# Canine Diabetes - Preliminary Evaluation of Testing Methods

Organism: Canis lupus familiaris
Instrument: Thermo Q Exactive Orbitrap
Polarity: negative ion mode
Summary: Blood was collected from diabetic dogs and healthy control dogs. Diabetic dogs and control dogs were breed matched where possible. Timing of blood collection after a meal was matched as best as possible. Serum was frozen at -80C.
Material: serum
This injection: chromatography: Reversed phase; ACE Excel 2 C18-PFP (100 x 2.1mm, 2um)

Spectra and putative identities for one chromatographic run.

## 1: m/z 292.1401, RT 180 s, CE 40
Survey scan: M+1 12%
88.9187 3
92.0841 6
111.9515 3
130.0875 100 C6H12NO2-
159.0693 3
160.0730 3
187.9962 3
Annotation: The ion is C12H22NO7-.
Chance of each structure for C12H23NO7 [M-H]-: CC(C)CC(N)C(=O)OC1C(O)C(O)OC(CO)C1O, p=0.12; other, p=0.88

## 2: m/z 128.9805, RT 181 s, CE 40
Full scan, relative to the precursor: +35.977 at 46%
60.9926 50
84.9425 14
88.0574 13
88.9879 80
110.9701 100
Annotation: Unassigned.

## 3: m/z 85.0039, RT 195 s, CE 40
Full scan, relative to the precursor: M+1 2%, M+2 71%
57.9927 5 CNO2- loss of HCN
77.9094 1
85.0039 100 C2HN2O2- (precursor)
Annotation: Ion C2HN2O2-, likely [M-H]- of C2H2N2O2; structure open.

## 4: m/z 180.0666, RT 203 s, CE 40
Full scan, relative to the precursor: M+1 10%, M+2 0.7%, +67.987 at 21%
72.0085 38 C2H2NO2-
74.0243 4 C2H4NO2- glycinate
88.9876 6
92.9936 3
93.0345 23 C6H5O- (*c1ccc(O)cc1)
106.0424 4
119.0503 88 C8H7O- loss of CH3NO2
134.0611 3 C8H8NO- loss of CH2O2
163.0402 78 C9H7O3- loss of NH3
180.0672 100 C9H10NO3- (precursor)
Annotation: C9H11NO3, seen as [M-H]-. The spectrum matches Tyrosine, NC(Cc1ccc(O)cc1)C(=O)O (MSI level 2). (Carboxylic acids and derivatives)

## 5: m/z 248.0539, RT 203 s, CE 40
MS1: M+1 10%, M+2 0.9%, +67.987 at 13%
72.0085 15 C2H2NO2-
74.0244 2
93.0344 13 C6H5O-
106.0424 7
107.0500 8 C7H7O-
119.0503 35 C8H7O-
163.0402 39 C9H7O3- loss of CH4NNaO2
180.0672 100 C9H10NO3- loss of CHNaO2
202.0486 16 C9H9NNaO3- loss of CH2O2
248.0533 2 C10H11NNaO5- (precursor)
Annotation: The ion is C10H11NNaO5-. Class: Carboxylic acids and derivatives. Another ion of the same compound would help confirm this.

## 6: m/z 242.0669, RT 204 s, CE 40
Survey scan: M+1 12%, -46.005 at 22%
72.0087 30 C2H2NO2-
74.0243 64 C2H4NO2-
93.0345 49 C6H5O-
116.9477 16
119.0504 53 C8H7O-
123.0456 12 C7H7O2-
146.9610 39
163.0401 33 C9H7O3- loss of CH5NO3
180.0673 100 C9H10NO3- loss of CH2O3
198.0769 35 C9H12NO4- loss of CO2
Annotation: The ion is C10H12NO6-. Class: Carboxylic acids and derivatives.

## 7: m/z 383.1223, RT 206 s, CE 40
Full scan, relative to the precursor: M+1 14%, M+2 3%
72.0086 14 C2H2NO2-
93.0345 7 C6H5O- (*c1ccc(O)cc1)
106.0424 6
107.0505 5
119.0505 37 C8H7O-
163.0401 35 C9H7O3- (*C(Cc1ccc(O)cc1)C(=O)O)
164.9031 3
180.0672 100 C9H10NO3-
202.0487 27 C9H9NNaO3-
383.1227 24 C18H20N2NaO6- (precursor)
Annotation: Tyrosine, C9H11NO3, [2M+Na-2H]-, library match (level 2). SMILES NC(Cc1ccc(O)cc1)C(=O)O. Compound class: Organic acids and derivatives > Carboxylic acids and derivatives.

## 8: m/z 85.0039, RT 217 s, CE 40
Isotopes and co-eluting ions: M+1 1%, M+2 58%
57.9927 6 CNO2- loss of HCN
68.0011 1 C2N2O-•
85.0039 100 C2HN2O2- (precursor)
Annotation: Ion C2HN2O2-, likely [M-H]- of C2H2N2O2; structure open.
Chance of each structure for C2H2N2O2 [M-H]-: 1-cyano-N-hydroxyformamide, N#CC(=O)NO, p=0.31; Furoxan, [O-][n+]1ccno1, p=0.07; other, p=0.62
